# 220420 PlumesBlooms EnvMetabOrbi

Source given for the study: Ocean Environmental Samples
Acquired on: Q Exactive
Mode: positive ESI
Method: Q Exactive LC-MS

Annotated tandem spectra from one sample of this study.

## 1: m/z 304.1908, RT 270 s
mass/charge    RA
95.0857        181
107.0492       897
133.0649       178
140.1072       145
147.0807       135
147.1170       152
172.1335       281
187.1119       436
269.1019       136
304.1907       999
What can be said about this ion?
Ion formula C18H26NO3+; adduct and structure open.

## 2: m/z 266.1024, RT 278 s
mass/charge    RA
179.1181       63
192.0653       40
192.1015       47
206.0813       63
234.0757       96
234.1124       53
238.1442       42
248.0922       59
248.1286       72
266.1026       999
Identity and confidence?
Ion formula C13H16NO5+; adduct and structure open.

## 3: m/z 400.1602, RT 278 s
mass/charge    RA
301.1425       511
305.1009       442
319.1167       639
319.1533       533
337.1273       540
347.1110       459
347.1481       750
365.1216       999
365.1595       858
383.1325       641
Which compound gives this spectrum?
No annotation.
